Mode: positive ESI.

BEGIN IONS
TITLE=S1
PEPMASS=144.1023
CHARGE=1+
72.081 20 C4H10N+ loss of C3H4O2
81.070 6 C6H9+ loss of CH5NO2
84.081 29 C5H10N+ loss of C2H4O2
85.085 5
86.096 11 C5H12N+ loss of C2H2O2
88.075 7 C4H10NO+ loss of C3H4O
98.097 100 C6H12N+ loss of CH2O2
99.100 8
END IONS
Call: The ion is C7H14NO2+. Possibly formed in the source. Estimated probability 1.00. Elutes at 133 s.

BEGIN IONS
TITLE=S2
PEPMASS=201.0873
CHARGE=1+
68.049 5 C4H6N+
70.065 4 C4H8N+
84.081 63 C5H10N+
85.084 4
86.060 11 C4H8NO+
98.096 2
130.086 100 C6H12NO2+ loss of C2HNO2
131.090 6
137.071 2
141.103 8
155.081 3
173.093 3
182.117 2
201.087 6 precursor
END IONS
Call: Ion C8H13N2O4+, likely [M+H]+ of C8H12N2O4; structure open. Likely class: Carboxylic acids and derivatives. Estimated probability 0.76. Elutes at 83 s.
Structure candidates, most likely first: O=C1C(CO)N=C(O)C2CC(O)CN12 as [M+H]+ (0.20) | Hydroxyprolyl-Serine, O=C(O)C(CO)NC(=O)C1CC(O)CN1 as [M+H-H2O]+ (0.09) | O=C1C(CO)NC(=O)C2(O)CCCN12 as [M+H]+ (in silico) (0.07) | NC1COC2CCC(C(=O)O)N2C1=O as [M+H]+ (0.03) | none of these (0.61)

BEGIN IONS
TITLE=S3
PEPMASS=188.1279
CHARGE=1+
72.044 61 C3H6NO+
115.075 7 C6H11O2+ loss of C3H7NO
128.107 100 C7H14NO+ loss of C2H4O2
129.110 9
156.102 53 C8H14NO2+ loss of CH4O
157.106 5
END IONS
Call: The ion is C9H18NO3+. Estimated probability 0.99. Elutes at 500 s.

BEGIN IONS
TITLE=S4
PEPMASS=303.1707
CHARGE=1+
70.065 3
115.054 4 C9H7+
116.071 20 C5H10NO2+
118.065 29 C8H8N+
130.065 12 C9H8N+
132.081 4 C9H10N+
143.073 6
144.081 9 C10H10N+
146.060 16 C9H8NO+
159.092 6 C10H11N2+
188.071 81 C11H10NO2+
189.074 9
245.129 100 C14H17N2O2+ loss of C3H6O
246.132 15
END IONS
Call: Ion C17H23N2O3+, likely [M+H]+ of C17H22N2O3; structure open. Likely class: Carboxylic acids and derivatives. Estimated probability 0.98. Elutes at 484 s.

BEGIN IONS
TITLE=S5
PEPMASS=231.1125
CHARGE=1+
91.054 20 C7H7+
103.054 15 C8H7+
115.054 18 C9H7+
117.058 12 C8H7N+•
118.065 33 C8H8N+
130.065 100 C9H8N+
131.069 9
143.073 23 C10H9N+•
144.081 12 C10H10N+ loss of C3H5NO2
146.060 48 C9H8NO+ loss of C4H7NO
158.097 43 C11H12N+ loss of C2H3NO2
168.080 13 C12H10N+ loss of CH5NO2
188.071 67 C11H10NO2+ loss of C2H5N
189.073 9
END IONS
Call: The ion is C13H15N2O2+. Estimated probability 0.99. Elutes at 454 s.

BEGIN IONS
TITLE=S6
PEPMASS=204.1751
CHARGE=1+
91.055 3 C7H7+
145.088 4
145.102 8 C11H13+ loss of C3H9N
146.096 4 C10H12N+ loss of C4H10
158.097 7
159.104 4
160.112 3 C11H14N+ loss of C3H8
172.112 14
174.128 21 C12H16N+ loss of C2H6
175.130 3
187.148 8 C14H19+ loss of NH3
188.144 4 C13H18N+ loss of CH4
189.152 16 C13H19N+•
204.175 100 precursor
END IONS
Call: The ion is C14H22N+. Estimated probability 0.99. Elutes at 549 s.

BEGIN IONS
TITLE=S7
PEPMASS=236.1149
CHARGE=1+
82.040 2
110.035 8 C4H4N3O+
135.030 17 C5H3N4O+
152.057 100 C5H6N5O+ loss of C5H8O
153.041 8 C5H5N4O2+ loss of C5H9N
153.060 5
198.930 4
216.941 2
236.115 10 precursor
END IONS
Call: Ion C10H14N5O2+, likely [M+H]+ of C10H13N5O2; structure open. Likely class: Imidazopyrimidines. Estimated probability 0.99. Elutes at 321 s.
Structure candidates for C10H13N5O2 [M+H]+, most likely first: 3-methyl-N-(6-oxo-1,7-dihydropurin-2-yl)butanamide, CC(C)CC(=O)Nc1nc2nc[nH]c2c(=O)[nH]1 (0.18) | N-(6-oxo-1,7-dihydropurin-2-yl)pentanamide, CCCCC(=O)Nc1nc2nc[nH]c2c(=O)[nH]1 (0.06) | 6-(tetrahydrofuran-2-ylmethoxy)-9H-purin-2-amine, Nc1nc(OCC2CCCO2)c2nc[nH]c2n1 (0.04) | none of these (0.72)

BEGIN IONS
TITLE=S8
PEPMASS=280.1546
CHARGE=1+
77.038 3
91.054 10 C7H7+
95.049 8 C6H7O+
107.049 4 C7H7O+
119.049 7 C8H7O+
123.044 8 C7H7O2+
136.076 9 C8H10NO+
147.045 2
165.055 13 C9H9O3+
176.107 18 C11H14NO+
177.111 2
182.082 6 C9H12NO3+ loss of C6H10O
222.113 100 C12H16NO3+ loss of C3H6O
223.116 14
END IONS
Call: The ion is C15H22NO4+. Likely class: Carboxylic acids and derivatives. Estimated probability 0.98. Elutes at 357 s.

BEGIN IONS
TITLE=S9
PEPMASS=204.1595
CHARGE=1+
70.064 6 C4H8N+
84.080 5 C5H10N+
88.075 26 C4H10NO+
98.097 10 C6H12N+
101.059 7 C5H9O2+
126.091 25 C7H12NO+ loss of C3H10O2
127.095 5
128.107 5 C7H14NO+ loss of C3H8O2
130.086 5 C6H12NO2+ loss of C4H10O
144.102 100 C7H14NO2+ loss of C3H8O
145.105 14
148.112 7
END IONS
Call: The ion is C10H22NO3+. Likely class: Carboxylic acids and derivatives. Estimated probability 0.99. Elutes at 103 s.

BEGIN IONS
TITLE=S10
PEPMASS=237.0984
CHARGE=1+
81.008 4 C3HN2O+
82.040 5 C3H4N3+
110.035 25 C4H4N3O+
136.014 11
150.077 7
153.041 100 C5H5N4O2+ loss of C5H8O
154.044 7
235.142 9
237.098 5 precursor
END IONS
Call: Ion C10H13N4O3+, likely [M+H]+ of C10H12N4O3; structure open. Likely class: Imidazopyrimidines. Estimated probability 0.98. Elutes at 390 s.

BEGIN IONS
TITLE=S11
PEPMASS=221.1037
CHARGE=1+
82.041 3
94.041 5 C4H4N3+
110.035 10 C4H4N3O+
119.036 16 C5H3N4+
136.062 10 C7H8N2O+•
137.046 100 C5H5N4O+ loss of C5H8O
137.071 2
138.049 4
162.128 2
221.105 6 precursor
END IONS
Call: Ion C10H13N4O2+, likely [M+H]+ of C10H12N4O2; structure open. Likely class: Imidazopyrimidines. Estimated probability 0.96. Elutes at 377 s.
Structure candidates for C10H12N4O2 [M+H]+, most likely first: 2-(6-oxo-1H-purin-9-yl)pentanal, CCCC(C=O)n1cnc2c(=O)[nH]cnc21 (0.28) | 9-[(E)-4-hydroxy-3-methylbut-2-enyl]-1H-purin-6-one, CC(=CCn1cnc2c(=O)[nH]cnc21)CO (0.13) | 2-(6-oxo-1H-purin-7-yl)pentanal, CCCC(C=O)n1cnc2nc[nH]c(=O)c21 (0.09) | 9-(4-oxopentan-2-yl)-1H-purin-6-one, CC(=O)CC(C)n1cnc2c(=O)[nH]cnc21 (0.07) | 7-(4-oxopentan-2-yl)-1H-purin-6-one, CC(=O)CC(C)n1cnc2nc[nH]c(=O)c21 (0.05) | none of these (0.38)

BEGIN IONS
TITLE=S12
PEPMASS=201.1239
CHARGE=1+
70.065 2
83.049 1
84.081 45 C5H10N+
85.084 2
98.097 11 C6H12N+
101.060 6 C5H9O2+
126.092 29 C7H12NO+ loss of C2H5NO2
127.095 3
130.086 100 C6H12NO2+ loss of C3H5NO
131.090 8
144.102 86 C7H14NO2+ loss of C2H3NO
145.105 5
155.119 2
201.124 3 precursor
END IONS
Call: The ion is C9H17N2O3+. Likely class: Carboxylic acids and derivatives. Estimated probability 0.98. Elutes at 100 s.

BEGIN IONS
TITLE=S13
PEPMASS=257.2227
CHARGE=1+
70.065 2
72.081 2
84.081 5 C5H10N+
98.097 100 C6H12N+
99.100 6
112.112 4
128.107 2
141.139 10 C8H17N2+
142.123 2
154.122 2
156.139 16 C9H18NO+
157.142 2
181.170 2
199.181 10 C11H23N2O+ loss of C3H6O
END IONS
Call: Ion C14H29N2O2+, likely [M+H]+ of C14H28N2O2; structure open. Estimated probability 0.91. Elutes at 86 s.
Structure candidates for C14H28N2O2 [M+H]+, most likely first: CC(=O)CC(C)NCCCCNC(C)CC(C)=O (in silico) (0.21) | none of these (0.79)

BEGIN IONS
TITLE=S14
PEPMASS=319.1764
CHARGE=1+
70.065 5 C4H8N+
81.045 3 C4H5N2+
82.052 5
83.060 5 C4H7N2+
93.045 4 C5H5N2+
110.071 21 C5H8N3+
194.129 5 C10H16N3O+
235.119 14 C11H15N4O2+ loss of C5H8O
236.121 3
250.120 4 C12H16N3O3+ loss of C4H7N
259.167 7 C15H21N3O+•
291.183 3 C15H23N4O2+ loss of CO
301.165 6 C16H21N4O2+ loss of H2O
319.177 100 precursor
END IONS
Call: Ion C16H23N4O3+; neutral C16H22N4O3, RDBE 8; structure open. Elutes at 338 s.

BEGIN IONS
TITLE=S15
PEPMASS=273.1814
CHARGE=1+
86.096 10 C5H12N+
101.071 8 C4H9N2O+
112.112 4 C7H14N+
128.107 10 C7H14NO+
143.118 4 C7H15N2O+
169.134 100 C9H17N2O+
170.095 6
170.137 13
214.084 19
215.139 94 C10H19N2O3+ loss of C3H6O
216.143 14
END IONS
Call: Ion C13H25N2O4+, likely [M+H]+ of C13H24N2O4; structure open. Likely class: Carboxylic acids and derivatives. Estimated probability 0.95. Elutes at 407 s.
Structure candidates for C13H24N2O4 [M+H]+, most likely first: CCC(CC(C)=O)NCC(=O)NC(C(=O)O)C(C)C (in silico) (0.13) | none of these (0.87)

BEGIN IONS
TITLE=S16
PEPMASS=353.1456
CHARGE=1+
85.065 3
94.040 4
110.035 6 C4H4N3O+
119.036 4
137.046 100 C5H5N4O+
138.049 4
221.104 90 C10H13N4O2+
222.107 12
END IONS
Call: Ion C15H21N4O6+, likely [M+H]+ of C15H20N4O6; structure open. Likely class: Purine nucleosides. Estimated probability 0.96. Elutes at 398 s.

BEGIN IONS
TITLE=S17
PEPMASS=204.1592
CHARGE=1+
70.065 2
72.081 11 C4H10N+
81.069 2
88.076 5 C4H10NO+
98.097 63 C6H12N+
99.100 7
101.060 2
116.107 9 C6H14NO+ loss of C4H8O2
126.091 6 C7H12NO+ loss of C3H10O2
128.108 2
144.102 100 C7H14NO2+ loss of C3H8O
145.105 13
148.112 1
END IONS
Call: The ion is C10H22NO3+. Likely class: Carboxylic acids and derivatives. Estimated probability 0.99. Elutes at 140 s.

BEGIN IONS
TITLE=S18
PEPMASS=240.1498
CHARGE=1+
89.038 5 C7H5+
91.055 17 C7H7+ from *c1ccccc1C
93.057 8 C6H7N+•
106.065 17 C7H8N+ from *Nc1ccccc1C
108.081 25 C7H10N+ from *Nc1ccccc1C
116.050 11 C8H6N+
133.076 21 C8H9N2+ from *C(N)=Nc1ccccc1C
223.124 12 C15H15N2+ loss of NH3
240.150 100 precursor
END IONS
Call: Neutral formula C15H17N3 ([M+H]+); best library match Ditolylguanidine, SMILES Cc1ccccc1N=C(N)Nc1ccccc1C. (Benzene and substituted derivatives). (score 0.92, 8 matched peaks). Elutes at 538 s.

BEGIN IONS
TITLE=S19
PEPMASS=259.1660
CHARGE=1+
72.081 10 C4H10N+
98.097 9 C6H12N+
114.091 4 C6H12NO+
118.086 4 C5H12NO2+
129.102 4 C6H13N2O+
144.103 8 C7H14NO2+
155.118 77 C8H15N2O+
156.122 10
184.133 4 C10H18NO2+ loss of C2H5NO2
201.124 100 C9H17N2O3+ loss of C3H6O
202.127 12
END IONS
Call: Ion C12H23N2O4+, likely [M+H]+ of C12H22N2O4; structure open. Likely class: Carboxylic acids and derivatives. Estimated probability 1.00. Elutes at 333 s.
Structure candidates for C12H22N2O4 [M+H]+, most likely first: CC(=O)CC(C)NCC(=O)NC(C(=O)O)C(C)C (0.38) | none of these (0.62)

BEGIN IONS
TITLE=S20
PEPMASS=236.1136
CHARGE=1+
110.035 10 C4H4N3O+
135.030 29 C5H3N4O+
152.057 100 C5H6N5O+ loss of C5H8O
153.059 7
198.931 3
236.114 26 precursor
END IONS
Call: Ion C10H14N5O2+, likely [M+H]+ of C10H13N5O2; structure open. Likely class: Imidazopyrimidines. Estimated probability 0.99. Elutes at 348 s.
Structure candidates for C10H13N5O2 [M+H]+, most likely first: 3-methyl-N-(6-oxo-1,7-dihydropurin-2-yl)butanamide, CC(C)CC(=O)Nc1nc2nc[nH]c2c(=O)[nH]1 (0.18) | N-(6-oxo-1,7-dihydropurin-2-yl)pentanamide, CCCCC(=O)Nc1nc2nc[nH]c2c(=O)[nH]1 (0.06) | 6-(tetrahydrofuran-2-ylmethoxy)-9H-purin-2-amine, Nc1nc(OCC2CCCO2)c2nc[nH]c2n1 (0.04) | none of these (0.72)

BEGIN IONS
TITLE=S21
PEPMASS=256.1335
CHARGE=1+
77.039 9 C6H5+
79.054 28 C6H7+
103.054 41 C8H7+
104.058 4
107.050 11 C7H7O+
108.081 52 C7H10N+
131.050 32 C9H7O+
149.060 6 C9H9O2+
256.134 100 precursor
END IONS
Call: The ion is C16H18NO2+. Estimated probability 0.99. Elutes at 504 s.

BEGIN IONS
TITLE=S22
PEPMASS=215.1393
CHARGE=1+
70.065 61 C4H8N+
72.081 7 C4H10N+
98.060 10 C5H8NO+
116.070 9 C5H10NO2+ loss of C5H9NO
118.086 5 C5H12NO2+ loss of C5H7NO
158.118 6 C8H16NO2+ loss of C2H3NO
169.134 100 C9H17N2O+ loss of CH2O2
170.137 11
215.140 53 precursor
END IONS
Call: The ion is C10H19N2O3+. Likely class: Carboxylic acids and derivatives. Estimated probability 0.99. Elutes at 377 s.

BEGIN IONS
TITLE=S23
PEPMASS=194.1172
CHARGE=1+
66.046 10
70.065 100 C4H8N+
98.060 61 C5H8NO+ loss of C6H8O
107.073 19 C7H9N+•
108.080 13 C7H10N+ loss of C4H6O2
122.097 13 C8H12N+ loss of C3H4O2
124.112 9 C8H14N+ loss of C3H2O2
151.099 11 C9H13NO+•
152.106 18 C9H14NO+ loss of C2H2O
194.117 97 precursor
END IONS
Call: The ion is C11H16NO2+. Estimated probability 0.93. Elutes at 370 s.
Structure candidates for C11H15NO2 [M+H]+, most likely first: 1-(5-piperidin-1-ylfuran-2-yl)ethanone, CC(=O)c1ccc(N2CCCCC2)o1 (0.10) | 3-(dimethylamino)-1-(2,5-dimethylfuran-3-yl)prop-2-en-1-one, Cc1cc(C(=O)C=CN(C)C)c(C)o1 (0.05) | 2-acetyl-3-pyrrolidin-1-ylcyclopent-2-en-1-one, CC(=O)C1=C(N2CCCC2)CCC1=O (0.03) | none of these (0.82)

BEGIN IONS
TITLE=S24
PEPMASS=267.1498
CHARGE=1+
115.055 10 C9H7+
168.068 5
169.076 100 C11H9N2+ loss of C6H10O
170.079 13
267.149 64 precursor
END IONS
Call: The ion is C17H19N2O+. Estimated probability 0.99. Elutes at 553 s.

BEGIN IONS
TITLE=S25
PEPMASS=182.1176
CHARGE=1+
80.050 6 C5H6N+
94.065 14 C6H8N+ loss of C4H8O2
96.081 10 C6H10N+ loss of C4H6O2
107.073 7 C7H9N+•
108.081 24 C7H10N+ loss of C3H6O2
120.081 9 C8H10N+ loss of C2H6O2
121.089 5 C8H11N+•
122.096 27 C8H12N+ loss of C2H4O2
124.076 11 C7H10NO+ loss of C3H6O
138.091 12 C8H12NO+ loss of C2H4O
139.099 16
140.107 35 C8H14NO+ loss of C2H2O
164.107 19 C10H14NO+ loss of H2O
182.118 100 precursor
END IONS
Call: Ion C10H16NO2+, likely [M+H]+ of C10H15NO2; structure open. Estimated probability 0.78. Elutes at 482 s.

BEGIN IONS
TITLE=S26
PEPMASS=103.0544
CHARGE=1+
77.038 77 C6H5+ loss of C2H2
78.041 4
95.050 7
103.054 100 precursor
END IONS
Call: The ion is C8H7+. Possibly formed in the source. Estimated probability 0.99. Elutes at 196 s.

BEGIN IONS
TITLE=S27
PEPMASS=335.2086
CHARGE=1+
83.060 6 C4H7N2+
93.045 5 C5H5N2+
110.072 22 C5H8N3+
178.134 5 C10H16N3+
194.129 9 C10H16N3O+
250.118 13 C12H16N3O3+ loss of C5H11N
251.151 8 C12H19N4O2+ loss of C5H8O
262.191 3 C15H24N3O+ loss of C2H3NO2
307.214 7 C16H27N4O2+ loss of CO
318.183 4
335.208 100 precursor
END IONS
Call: C17H27N4O3+ fits the precursor and fragments; [M+H]+ of C17H26N4O3. Structure not assigned. Elutes at 401 s.

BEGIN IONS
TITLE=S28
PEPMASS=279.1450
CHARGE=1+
81.044 4 C4H5N2+
82.053 10
83.059 5 C4H7N2+
95.061 11 C5H7N2+
110.071 17 C5H8N3+
122.071 10 C6H8N3+
167.093 7 C7H11N4O+
194.129 11 C10H16N3O+ loss of C3H3NO2
195.088 31 C8H11N4O2+ loss of C5H8O
196.091 5
206.129 8 C11H16N3O+ loss of C2H3NO2
251.150 26 C12H19N4O2+ loss of CO
262.118 5 C13H16N3O3+ loss of NH3
279.145 100 precursor
END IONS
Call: Ion C13H19N4O3+, likely [M+H]+ of C13H18N4O3; structure open. Likely class: Carboxylic acids and derivatives. Estimated probability 0.77. Elutes at 110 s.

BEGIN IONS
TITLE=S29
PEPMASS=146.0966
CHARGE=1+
65.039 24 C5H5+ loss of C5H7N
77.038 49 C6H5+ loss of C4H7N
78.046 19 C6H6+•
91.054 100 C7H7+ loss of C3H5N
103.054 46 C8H7+ loss of C2H5N
105.070 82 C8H9+ loss of C2H3N
117.057 38 C8H7N+•
118.065 50 C8H8N+ loss of C2H4
128.062 39 C10H8+•
129.070 52 C10H9+ loss of NH3
130.065 44 C9H8N+ loss of CH4
131.073 32 C9H9N+•
144.081 31
146.096 83 precursor
END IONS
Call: The ion is C10H12N+. Estimated probability 0.99. Elutes at 404 s.

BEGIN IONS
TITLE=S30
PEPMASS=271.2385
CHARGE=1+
70.065 6 C4H8N+
72.081 11 C4H10N+
84.081 7 C5H10N+
98.097 75 C6H12N+
99.100 5
112.113 100 C7H14N+
113.116 7
137.046 12
155.155 39 C9H19N2+
156.139 18 C9H18NO+
170.154 10 C10H20NO+
195.186 6 C12H23N2+ loss of C3H8O2
212.140 6
213.197 30 C12H25N2O+ loss of C3H6O
END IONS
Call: Ion C15H31N2O2+, likely [M+H]+ of C15H30N2O2; structure open. Estimated probability 0.82. Elutes at 85 s.

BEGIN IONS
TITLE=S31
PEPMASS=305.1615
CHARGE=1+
85.065 7 C5H9O+
110.036 7 C4H4N3O+
119.035 5 C5H3N4+
137.046 100 C5H5N4O+
138.049 6
221.104 33 C10H13N4O2+ loss of C5H8O
305.162 16 precursor
END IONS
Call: Ion C15H21N4O3+, likely [M+H]+ of C15H20N4O3; structure open. Estimated probability 0.96. Elutes at 511 s.

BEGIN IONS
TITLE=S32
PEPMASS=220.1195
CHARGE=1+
67.029 1
92.024 3
94.040 3
109.051 1
119.035 21 C5H3N4+
120.039 1
136.062 100 C5H6N5+ loss of C5H8O
137.065 6
220.120 74 precursor
END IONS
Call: The ion is C10H14N5O+. Likely class: Imidazopyrimidines. Estimated probability 1.00. Elutes at 349 s.

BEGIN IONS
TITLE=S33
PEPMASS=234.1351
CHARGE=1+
92.024 3
94.040 4
99.081 1
109.051 1
119.035 19 C5H3N4+
136.062 100 C5H6N5+ loss of C6H10O
137.065 6
234.135 58 precursor
END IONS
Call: Ion C11H16N5O+, likely [M+H]+ of C11H15N5O; structure open. Likely class: Imidazopyrimidines. Estimated probability 0.96. Elutes at 399 s.
Structure candidates for C11H15N5O [M+H]+, most likely first: 9-(5-ethyloxolan-2-yl)purin-6-amine, CCC1CCC(n2cnc3c(N)ncnc32)O1 (0.04) | 9-[(2R,4S,5R)-4,5-dimethyloxolan-2-yl]purin-6-amine, CC1CC(n2cnc3c(N)ncnc32)OC1C (0.04) | 9-[(5R)-3,5-dimethyloxolan-2-yl]purin-6-amine, CC1CC(C)C(n2cnc3c(N)ncnc32)O1 (0.03) | none of these (0.89)

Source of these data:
The study covers: Alphaproteobacteria, Gammaproteobacteria, Epsilonproteobacteria, Rubrobacteridae
Acquired on: maXis
Preparation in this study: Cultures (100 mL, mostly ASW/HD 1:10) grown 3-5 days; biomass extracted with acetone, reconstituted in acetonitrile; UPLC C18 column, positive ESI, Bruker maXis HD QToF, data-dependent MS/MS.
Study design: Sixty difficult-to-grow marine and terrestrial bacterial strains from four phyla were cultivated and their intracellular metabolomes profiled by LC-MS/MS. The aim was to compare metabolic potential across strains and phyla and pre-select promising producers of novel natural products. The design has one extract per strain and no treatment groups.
Sample metadata: material: bacterial cells; method: C18 reversed phase, positive ESI, maXis QToF; extract: acetone extract of biomass
Dataset: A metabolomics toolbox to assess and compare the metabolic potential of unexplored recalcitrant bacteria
Tags: recalcitrant bacteria, marine bacteria, soil bacteria, novel bacteria species
